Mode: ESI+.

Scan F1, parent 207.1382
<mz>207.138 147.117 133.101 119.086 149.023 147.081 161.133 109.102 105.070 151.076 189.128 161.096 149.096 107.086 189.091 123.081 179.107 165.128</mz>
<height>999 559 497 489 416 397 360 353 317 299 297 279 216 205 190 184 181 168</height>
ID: The ion is C13H19O2+. RT 8.2 min.
Peak assignments: 207.138 = C13H19O2+ precursor; 189.128 = C13H17O+; 179.107 = C11H15O2+; 165.128 = C11H17O+; 161.133 = C12H17+; 161.096 = C11H13O+; 151.076 = C9H11O2+; 149.096 = C10H13O+; 147.117 = C11H15+; 147.081 = C10H11O+; 133.101 = C10H13+; 123.081 = C8H11O+; 119.086 = C9H11+; 109.102 = C8H13+; 107.086 = C8H11+; 105.070 = C8H9+

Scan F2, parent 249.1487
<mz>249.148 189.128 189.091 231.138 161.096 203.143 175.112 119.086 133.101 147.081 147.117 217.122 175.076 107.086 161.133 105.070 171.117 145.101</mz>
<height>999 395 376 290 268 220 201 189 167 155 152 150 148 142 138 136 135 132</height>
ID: Unassigned. RT 8.2 min.

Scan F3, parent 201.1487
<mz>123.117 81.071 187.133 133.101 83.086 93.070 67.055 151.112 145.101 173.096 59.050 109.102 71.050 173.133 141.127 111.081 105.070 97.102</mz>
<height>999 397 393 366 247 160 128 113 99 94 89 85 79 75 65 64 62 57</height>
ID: C11H21O3+; most likely C11H20O3 as [M+H]+. No structure assigned. Class: Fatty Acyls. RT 8.3 min.
Ranked candidates for C11H20O3 [M+H]+: 0.43 Methyl 9-oxodecanoate, COC(=O)CCCCCCCC(C)=O; 0.05 methyl (2S,4S,6R)-2,4,6-trimethyl-7-oxoheptanoate, COC(=O)C(C)CC(C)CC(C)C=O; 0.52 none of these
Peak assignments: 187.133 = C10H19O3+; 151.112 = C10H15O+; 141.127 = C9H17O+; 133.101 = C10H13+; 123.117 = C9H15+; 111.081 = C7H11O+; 109.102 = C8H13+; 105.070 = C8H9+; 97.102 = C7H13+; 93.070 = C7H9+; 83.086 = C6H11+; 81.071 = C6H9+; 71.050 = C4H7O+; 67.055 = C5H7+; 59.050 = C3H7O+

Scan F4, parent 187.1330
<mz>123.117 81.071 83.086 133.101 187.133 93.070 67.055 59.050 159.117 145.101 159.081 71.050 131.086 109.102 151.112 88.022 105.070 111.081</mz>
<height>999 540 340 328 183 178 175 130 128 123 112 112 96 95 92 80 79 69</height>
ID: The ion is C10H19O3+. May be an in-source fragment. RT 8.3 min.
Peak assignments: 187.133 = C10H19O3+ precursor; 151.112 = C10H15O+; 133.101 = C10H13+; 123.117 = C9H15+; 111.081 = C7H11O+; 109.102 = C8H13+; 105.070 = C8H9+; 93.070 = C7H9+; 83.086 = C6H11+; 81.071 = C6H9+; 71.050 = C4H7O+; 67.055 = C5H7+; 59.050 = C3H7O+

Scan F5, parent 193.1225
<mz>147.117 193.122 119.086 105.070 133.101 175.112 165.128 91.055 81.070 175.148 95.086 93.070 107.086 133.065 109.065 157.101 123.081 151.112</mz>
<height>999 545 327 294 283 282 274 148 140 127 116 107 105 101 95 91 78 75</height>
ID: The ion is C12H17O2+. RT 8.3 min.
Peak assignments: 193.122 = C12H17O2+ precursor; 175.112 = C12H15O+; 165.128 = C11H17O+; 157.101 = C12H13+; 151.112 = C10H15O+; 147.117 = C11H15+; 133.101 = C10H13+; 133.065 = C9H9O+; 123.081 = C8H11O+; 119.086 = C9H11+; 109.065 = C7H9O+; 107.086 = C8H11+; 105.070 = C8H9+; 95.086 = C7H11+; 93.070 = C7H9+; 91.055 = C7H7+; 81.070 = C6H9+

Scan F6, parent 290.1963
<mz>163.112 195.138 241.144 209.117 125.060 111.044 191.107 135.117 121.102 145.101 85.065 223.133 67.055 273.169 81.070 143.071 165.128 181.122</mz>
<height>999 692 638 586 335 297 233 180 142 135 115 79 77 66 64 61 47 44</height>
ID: C14H28NO5+; most likely C14H24O5 as [M+NH4]+. No structure assigned. RT 8.3 min.
Ranked candidates for C14H24O5 [M+NH4]+: 0.10 dimethyl 6-oxododecanedioate, COC(=O)CCCCCC(=O)CCCCC(=O)OC; 0.90 none of these
Peak assignments: 241.144 = C13H21O4+; 223.133 = C13H19O3+; 209.117 = C12H17O3+; 195.138 = C12H19O2+; 191.107 = C12H15O2+; 181.122 = C11H17O2+; 165.128 = C11H17O+; 163.112 = C11H15O+; 145.101 = C11H13+; 143.071 = C7H11O3+; 135.117 = C10H15+; 125.060 = C7H9O2+; 121.102 = C9H13+; 111.044 = C6H7O2+; 85.065 = C5H9O+; 81.070 = C6H9+; 67.055 = C5H7+

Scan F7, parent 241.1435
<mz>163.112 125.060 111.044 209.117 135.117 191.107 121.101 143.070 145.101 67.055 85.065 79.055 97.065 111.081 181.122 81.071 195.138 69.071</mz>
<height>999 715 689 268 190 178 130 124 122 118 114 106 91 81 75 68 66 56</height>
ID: The ion is C13H21O4+. RT 8.3 min.
Peak assignments: 209.117 = C12H17O3+; 195.138 = C12H19O2+; 191.107 = C12H15O2+; 181.122 = C11H17O2+; 163.112 = C11H15O+; 145.101 = C11H13+; 143.070 = C7H11O3+; 135.117 = C10H15+; 125.060 = C7H9O2+; 121.101 = C9H13+; 111.081 = C7H11O+; 111.044 = C6H7O2+; 97.065 = C6H9O+; 85.065 = C5H9O+; 81.071 = C6H9+; 79.055 = C6H7+; 69.071 = C5H9+; 67.055 = C5H7+

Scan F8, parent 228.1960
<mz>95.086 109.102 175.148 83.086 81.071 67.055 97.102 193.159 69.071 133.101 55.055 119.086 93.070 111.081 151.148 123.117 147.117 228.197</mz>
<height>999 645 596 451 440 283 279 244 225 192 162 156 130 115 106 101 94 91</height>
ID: The ion is C13H26NO2+. Class: Fatty Acyls. RT 8.3 min.
Peak assignments: 228.197 = C13H26NO2+ precursor; 193.159 = C13H21O+; 175.148 = C13H19+; 151.148 = C11H19+; 147.117 = C11H15+; 133.101 = C10H13+; 123.117 = C9H15+; 119.086 = C9H11+; 111.081 = C7H11O+; 109.102 = C8H13+; 97.102 = C7H13+; 95.086 = C7H11+; 93.070 = C7H9+; 83.086 = C6H11+; 81.071 = C6H9+; 69.071 = C5H9+; 67.055 = C5H7+; 55.055 = C4H7+

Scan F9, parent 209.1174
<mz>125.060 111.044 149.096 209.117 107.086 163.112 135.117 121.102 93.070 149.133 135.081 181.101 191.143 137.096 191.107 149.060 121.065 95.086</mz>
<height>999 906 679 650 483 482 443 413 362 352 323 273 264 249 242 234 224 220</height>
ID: The ion is C12H17O3+. RT 8.3 min.
Peak assignments: 209.117 = C12H17O3+ precursor; 191.107 = C12H15O2+; 163.112 = C11H15O+; 149.096 = C10H13O+; 149.060 = C9H9O2+; 137.096 = C9H13O+; 135.117 = C10H15+; 135.081 = C9H11O+; 125.060 = C7H9O2+; 121.102 = C9H13+; 121.065 = C8H9O+; 111.044 = C6H7O2+; 107.086 = C8H11+; 95.086 = C7H11+; 93.070 = C7H9+

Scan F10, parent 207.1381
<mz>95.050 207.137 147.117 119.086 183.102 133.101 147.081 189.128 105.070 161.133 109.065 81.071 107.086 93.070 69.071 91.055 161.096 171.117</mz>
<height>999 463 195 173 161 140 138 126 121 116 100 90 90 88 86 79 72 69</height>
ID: The ion is C13H19O2+. RT 8.4 min.
Peak assignments: 207.137 = C13H19O2+ precursor; 189.128 = C13H17O+; 171.117 = C13H15+; 161.133 = C12H17+; 161.096 = C11H13O+; 147.117 = C11H15+; 147.081 = C10H11O+; 133.101 = C10H13+; 119.086 = C9H11+; 109.065 = C7H9O+; 107.086 = C8H11+; 105.070 = C8H9+; 95.050 = C6H7O+; 93.070 = C7H9+; 91.055 = C7H7+; 81.071 = C6H9+; 69.071 = C5H9+

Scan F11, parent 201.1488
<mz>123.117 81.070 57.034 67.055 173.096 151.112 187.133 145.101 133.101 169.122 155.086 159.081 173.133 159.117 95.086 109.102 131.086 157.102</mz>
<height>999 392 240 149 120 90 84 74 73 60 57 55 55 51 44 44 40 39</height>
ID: C11H21O3+; most likely C11H20O3 as [M+H]+. No structure assigned. RT 8.4 min.
Peak assignments: 187.133 = C10H19O3+; 169.122 = C10H17O2+; 151.112 = C10H15O+; 133.101 = C10H13+; 131.086 = C10H11+; 123.117 = C9H15+; 109.102 = C8H13+; 95.086 = C7H11+; 81.070 = C6H9+; 67.055 = C5H7+; 57.034 = C3H5O+

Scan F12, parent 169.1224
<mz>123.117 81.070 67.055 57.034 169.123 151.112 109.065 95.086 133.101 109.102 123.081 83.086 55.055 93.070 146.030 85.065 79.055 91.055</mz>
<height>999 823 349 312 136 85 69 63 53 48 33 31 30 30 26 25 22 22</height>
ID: The ion is C10H17O2+. RT 8.4 min.
Peak assignments: 169.123 = C10H17O2+ precursor; 151.112 = C10H15O+; 133.101 = C10H13+; 123.117 = C9H15+; 109.102 = C8H13+; 109.065 = C7H9O+; 95.086 = C7H11+; 81.070 = C6H9+; 67.055 = C5H7+; 57.034 = C3H5O+

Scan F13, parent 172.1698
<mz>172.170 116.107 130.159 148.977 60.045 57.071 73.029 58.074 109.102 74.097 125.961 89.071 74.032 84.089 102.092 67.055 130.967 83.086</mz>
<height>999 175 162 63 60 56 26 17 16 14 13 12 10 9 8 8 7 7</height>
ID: C10H22NO+; most likely C10H21NO as [M+H]+. No structure assigned. Class: Carboxylic acids and derivatives. RT 8.4 min.
Ranked candidates for C10H21NO [M+H]+: 0.38 N,N-Dibutylacetamide, CCCCN(CCCC)C(C)=O; 0.62 none of these
Peak assignments: 172.170 = C10H22NO+ precursor; 130.159 = C8H20N+; 116.107 = C6H14NO+; 109.102 = C8H13+; 102.092 = C5H12NO+; 74.097 = C4H12N+; 67.055 = C5H7+; 60.045 = C2H6NO+; 57.071 = C4H9+

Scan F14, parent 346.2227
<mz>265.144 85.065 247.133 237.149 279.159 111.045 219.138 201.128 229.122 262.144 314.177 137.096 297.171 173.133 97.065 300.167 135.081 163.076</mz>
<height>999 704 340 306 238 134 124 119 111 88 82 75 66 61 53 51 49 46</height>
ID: C17H32NO6+; most likely C17H28O6 as [M+NH4]+. No structure assigned. RT 8.5 min.
Peak assignments: 297.171 = C16H25O5+; 279.159 = C16H23O4+; 265.144 = C15H21O4+; 262.144 = C15H20NO3+; 247.133 = C15H19O3+; 237.149 = C14H21O3+; 229.122 = C15H17O2+; 219.138 = C14H19O2+; 201.128 = C14H17O+; 173.133 = C13H17+; 163.076 = C10H11O2+; 137.096 = C9H13O+; 135.081 = C9H11O+; 111.045 = C6H7O2+; 97.065 = C6H9O+; 85.065 = C5H9O+

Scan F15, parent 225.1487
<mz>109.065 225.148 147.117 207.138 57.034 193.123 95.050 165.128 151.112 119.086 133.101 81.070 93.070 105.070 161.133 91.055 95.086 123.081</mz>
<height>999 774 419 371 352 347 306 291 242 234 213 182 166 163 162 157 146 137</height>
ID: C13H20O3, [M+H]+: Methyl jasmonate or an isomer (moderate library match). CCC=CCC1C(=O)CCC1CC(=O)OC. Class: Lipids and lipid-like molecules > Fatty Acyls. RT 8.5 min.
Peak assignments: 225.148 = C13H21O3+ precursor; 207.138 = C13H19O2+; 193.123 = C12H17O2+; 165.128 = C11H17O+; 161.133 = C12H17+; 151.112 = C10H15O+; 147.117 = C11H15+; 133.101 = C10H13+; 123.081 = C8H11O+; 119.086 = C9H11+; 109.065 = C7H9O+; 105.070 = C8H9+; 95.086 = C7H11+; 95.050 = C6H7O+; 93.070 = C7H9+; 91.055 = C7H7+; 81.070 = C6H9+; 57.034 = C3H5O+

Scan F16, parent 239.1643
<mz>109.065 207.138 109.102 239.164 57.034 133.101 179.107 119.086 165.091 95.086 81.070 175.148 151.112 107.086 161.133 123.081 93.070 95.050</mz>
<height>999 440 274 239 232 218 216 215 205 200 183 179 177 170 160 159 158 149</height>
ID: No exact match. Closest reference: Methyl jasmonate, CCC=CCC1C(=O)CCC1CC(=O)OC ([M+H]+ 225.1485), shifted by +14.0157 (+CH2). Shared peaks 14, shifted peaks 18. Likely C14H22O3, observed as [M+H]+. Treat the relationship as a lead only. RT 8.5 min.
Peak assignments: 239.164 = C14H23O3+ precursor; 207.138 = C13H19O2+; 179.107 = C11H15O2+; 175.148 = C13H19+; 165.091 = C10H13O2+; 161.133 = C12H17+; 151.112 = C10H15O+; 133.101 = C10H13+; 123.081 = C8H11O+; 119.086 = C9H11+; 109.102 = C8H13+; 109.065 = C7H9O+; 107.086 = C8H11+; 95.086 = C7H11+; 95.050 = C6H7O+; 93.070 = C7H9+; 81.070 = C6H9+; 57.034 = C3H5O+

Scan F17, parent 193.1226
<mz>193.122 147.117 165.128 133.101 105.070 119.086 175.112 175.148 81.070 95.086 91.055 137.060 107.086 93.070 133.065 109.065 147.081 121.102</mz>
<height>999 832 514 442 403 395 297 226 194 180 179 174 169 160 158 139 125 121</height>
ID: The ion is C12H17O2+. RT 8.5 min.
Peak assignments: 193.122 = C12H17O2+ precursor; 175.112 = C12H15O+; 165.128 = C11H17O+; 147.117 = C11H15+; 147.081 = C10H11O+; 137.060 = C8H9O2+; 133.101 = C10H13+; 133.065 = C9H9O+; 121.102 = C9H13+; 119.086 = C9H11+; 109.065 = C7H9O+; 107.086 = C8H11+; 105.070 = C8H9+; 95.086 = C7H11+; 93.070 = C7H9+; 91.055 = C7H7+; 81.070 = C6H9+

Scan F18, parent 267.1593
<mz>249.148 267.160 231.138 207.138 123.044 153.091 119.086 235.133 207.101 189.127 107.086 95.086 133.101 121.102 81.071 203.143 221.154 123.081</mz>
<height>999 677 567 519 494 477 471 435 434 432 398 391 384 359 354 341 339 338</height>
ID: The ion is C15H23O4+. RT 8.5 min.
Peak assignments: 267.160 = C15H23O4+ precursor; 249.148 = C15H21O3+; 235.133 = C14H19O3+; 231.138 = C15H19O2+; 221.154 = C14H21O2+; 207.138 = C13H19O2+; 207.101 = C12H15O3+; 203.143 = C14H19O+; 189.127 = C13H17O+; 153.091 = C9H13O2+; 133.101 = C10H13+; 123.081 = C8H11O+; 123.044 = C7H7O2+; 121.102 = C9H13+; 119.086 = C9H11+; 107.086 = C8H11+; 95.086 = C7H11+; 81.071 = C6H9+

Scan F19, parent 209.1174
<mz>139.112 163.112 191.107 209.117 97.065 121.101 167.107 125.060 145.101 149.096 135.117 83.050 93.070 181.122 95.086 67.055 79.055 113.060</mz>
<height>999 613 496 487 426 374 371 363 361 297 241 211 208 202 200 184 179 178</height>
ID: The ion is C12H17O3+. RT 8.5 min.
Peak assignments: 209.117 = C12H17O3+ precursor; 191.107 = C12H15O2+; 181.122 = C11H17O2+; 167.107 = C10H15O2+; 163.112 = C11H15O+; 149.096 = C10H13O+; 145.101 = C11H13+; 139.112 = C9H15O+; 135.117 = C10H15+; 125.060 = C7H9O2+; 121.101 = C9H13+; 113.060 = C6H9O2+; 97.065 = C6H9O+; 95.086 = C7H11+; 93.070 = C7H9+; 83.050 = C5H7O+; 79.055 = C6H7+; 67.055 = C5H7+

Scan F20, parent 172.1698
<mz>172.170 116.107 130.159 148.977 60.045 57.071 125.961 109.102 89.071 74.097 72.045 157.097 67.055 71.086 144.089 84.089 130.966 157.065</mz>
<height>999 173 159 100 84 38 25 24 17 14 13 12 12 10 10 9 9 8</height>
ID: C10H22NO+; most likely C10H21NO as [M+H]+. No structure assigned. RT 8.5 min.
Peak assignments: 172.170 = C10H22NO+ precursor; 130.159 = C8H20N+; 116.107 = C6H14NO+; 109.102 = C8H13+; 74.097 = C4H12N+; 72.045 = C3H6NO+; 71.086 = C5H11+; 67.055 = C5H7+; 60.045 = C2H6NO+; 57.071 = C4H9+

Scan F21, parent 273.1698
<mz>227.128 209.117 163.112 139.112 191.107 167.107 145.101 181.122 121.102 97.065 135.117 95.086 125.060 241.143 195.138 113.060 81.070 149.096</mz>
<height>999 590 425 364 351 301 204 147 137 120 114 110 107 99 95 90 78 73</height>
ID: C14H25O5+; most likely C14H24O5 as [M+H]+. No structure assigned. RT 8.5 min.
Peak assignments: 227.128 = C12H19O4+; 209.117 = C12H17O3+; 195.138 = C12H19O2+; 191.107 = C12H15O2+; 181.122 = C11H17O2+; 167.107 = C10H15O2+; 163.112 = C11H15O+; 149.096 = C10H13O+; 145.101 = C11H13+; 139.112 = C9H15O+; 135.117 = C10H15+; 125.060 = C7H9O2+; 121.102 = C9H13+; 113.060 = C6H9O2+; 97.065 = C6H9O+; 95.086 = C7H11+; 81.070 = C6H9+

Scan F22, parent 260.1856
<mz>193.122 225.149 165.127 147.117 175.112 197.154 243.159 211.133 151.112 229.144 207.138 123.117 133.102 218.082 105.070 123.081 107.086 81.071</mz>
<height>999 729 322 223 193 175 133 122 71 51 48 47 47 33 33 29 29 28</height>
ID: The ion is C13H26NO4+. RT 8.6 min.
Peak assignments: 243.159 = C13H23O4+; 229.144 = C12H21O4+; 225.149 = C13H21O3+; 211.133 = C12H19O3+; 207.138 = C13H19O2+; 197.154 = C12H21O2+; 193.122 = C12H17O2+; 175.112 = C12H15O+; 165.127 = C11H17O+; 151.112 = C10H15O+; 147.117 = C11H15+; 133.102 = C10H13+; 123.117 = C9H15+

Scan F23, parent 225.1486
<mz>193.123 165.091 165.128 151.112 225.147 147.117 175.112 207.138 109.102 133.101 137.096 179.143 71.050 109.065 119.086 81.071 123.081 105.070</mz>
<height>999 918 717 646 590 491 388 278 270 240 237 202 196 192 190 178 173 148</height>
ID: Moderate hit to Methyl jasmonate, CCC=CCC1C(=O)CCC1CC(=O)OC; C13H20O3 as [M+H]+. The formula is firmer than the structure. Compound class: Fatty Acyls. Co-elutes with F22, which gives this ion as a fragment: possibly formed in the source. RT 8.6 min.
Peak assignments: 225.147 = C13H21O3+ precursor; 207.138 = C13H19O2+; 193.123 = C12H17O2+; 175.112 = C12H15O+; 165.128 = C11H17O+; 165.091 = C10H13O2+; 151.112 = C10H15O+; 147.117 = C11H15+; 133.101 = C10H13+; 123.081 = C8H11O+; 119.086 = C9H11+; 109.102 = C8H13+; 109.065 = C7H9O+; 105.070 = C8H9+; 81.071 = C6H9+

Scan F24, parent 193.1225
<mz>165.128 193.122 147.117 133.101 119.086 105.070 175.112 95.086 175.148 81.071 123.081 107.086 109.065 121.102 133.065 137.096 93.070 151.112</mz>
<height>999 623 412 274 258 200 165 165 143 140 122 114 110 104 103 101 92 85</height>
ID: The ion is C12H17O2+. RT 8.6 min.
Peak assignments: 193.122 = C12H17O2+ precursor; 175.112 = C12H15O+; 165.128 = C11H17O+; 151.112 = C10H15O+; 147.117 = C11H15+; 137.096 = C9H13O+; 133.101 = C10H13+; 133.065 = C9H9O+; 123.081 = C8H11O+; 121.102 = C9H13+; 119.086 = C9H11+; 109.065 = C7H9O+; 107.086 = C8H11+; 105.070 = C8H9+; 95.086 = C7H11+; 93.070 = C7H9+

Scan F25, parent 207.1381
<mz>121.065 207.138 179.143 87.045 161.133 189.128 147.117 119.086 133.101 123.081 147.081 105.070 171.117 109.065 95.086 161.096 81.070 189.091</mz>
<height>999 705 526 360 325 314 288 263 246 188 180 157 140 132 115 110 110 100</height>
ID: The ion is C13H19O2+. RT 8.6 min.
Peak assignments: 207.138 = C13H19O2+ precursor; 189.128 = C13H17O+; 179.143 = C12H19O+; 171.117 = C13H15+; 161.133 = C12H17+; 161.096 = C11H13O+; 147.117 = C11H15+; 147.081 = C10H11O+; 133.101 = C10H13+; 123.081 = C8H11O+; 121.065 = C8H9O+; 119.086 = C9H11+; 109.065 = C7H9O+; 105.070 = C8H9+; 95.086 = C7H11+; 87.045 = C4H7O2+; 81.070 = C6H9+

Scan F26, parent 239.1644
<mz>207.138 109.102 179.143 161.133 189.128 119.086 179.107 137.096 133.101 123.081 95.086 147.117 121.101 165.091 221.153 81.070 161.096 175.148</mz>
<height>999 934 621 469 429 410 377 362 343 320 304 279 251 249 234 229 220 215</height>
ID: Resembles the [M+H]+ spectrum of Methyl jasmonate (CCC=CCC1C(=O)CCC1CC(=O)OC, m/z 225.1485); the precursor differs by +CH2. 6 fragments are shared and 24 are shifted. That gives C14H22O3 ([M+H]+). The link is tentative. RT 8.6 min.
Peak assignments: 207.138 = C13H19O2+; 189.128 = C13H17O+; 179.143 = C12H19O+; 179.107 = C11H15O2+; 175.148 = C13H19+; 165.091 = C10H13O2+; 161.133 = C12H17+; 147.117 = C11H15+; 137.096 = C9H13O+; 133.101 = C10H13+; 123.081 = C8H11O+; 121.101 = C9H13+; 119.086 = C9H11+; 109.102 = C8H13+; 95.086 = C7H11+; 81.070 = C6H9+

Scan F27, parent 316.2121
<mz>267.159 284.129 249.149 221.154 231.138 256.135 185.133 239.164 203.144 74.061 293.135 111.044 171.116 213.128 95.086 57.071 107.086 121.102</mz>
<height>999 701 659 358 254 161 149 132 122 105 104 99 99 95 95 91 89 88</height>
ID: C16H30NO5+; most likely C16H26O5 as [M+NH4]+. No structure assigned. RT 8.6 min.
Peak assignments: 267.159 = C15H23O4+; 249.149 = C15H21O3+; 239.164 = C14H23O3+; 231.138 = C15H19O2+; 221.154 = C14H21O2+; 213.128 = C15H17O+; 203.144 = C14H19O+; 185.133 = C14H17+; 171.116 = C13H15+; 121.102 = C9H13+; 111.044 = C6H7O2+; 107.086 = C8H11+; 95.086 = C7H11+; 57.071 = C4H9+

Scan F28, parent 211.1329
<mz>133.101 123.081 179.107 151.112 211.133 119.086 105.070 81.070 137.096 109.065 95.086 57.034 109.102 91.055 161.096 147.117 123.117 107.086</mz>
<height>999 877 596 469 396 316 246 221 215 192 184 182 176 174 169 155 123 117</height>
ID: The ion is C12H19O3+. RT 8.6 min.
Peak assignments: 211.133 = C12H19O3+ precursor; 179.107 = C11H15O2+; 161.096 = C11H13O+; 151.112 = C10H15O+; 147.117 = C11H15+; 137.096 = C9H13O+; 133.101 = C10H13+; 123.117 = C9H15+; 123.081 = C8H11O+; 119.086 = C9H11+; 109.102 = C8H13+; 109.065 = C7H9O+; 107.086 = C8H11+; 105.070 = C8H9+; 95.086 = C7H11+; 91.055 = C7H7+; 81.070 = C6H9+; 57.034 = C3H5O+

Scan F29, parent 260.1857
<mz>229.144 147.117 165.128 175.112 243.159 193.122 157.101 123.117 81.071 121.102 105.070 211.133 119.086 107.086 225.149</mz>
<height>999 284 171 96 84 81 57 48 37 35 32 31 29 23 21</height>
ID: The ion is C13H26NO4+. RT 8.7 min.
Peak assignments: 243.159 = C13H23O4+; 229.144 = C12H21O4+; 193.122 = C12H17O2+; 175.112 = C12H15O+; 165.128 = C11H17O+; 157.101 = C12H13+; 147.117 = C11H15+; 123.117 = C9H15+

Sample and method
Source given for the study: environmental samples
Material: marine dissolved organic matter, PPL extract
Method: laboratory 7
Extract: PPL solid-phase extraction
Project: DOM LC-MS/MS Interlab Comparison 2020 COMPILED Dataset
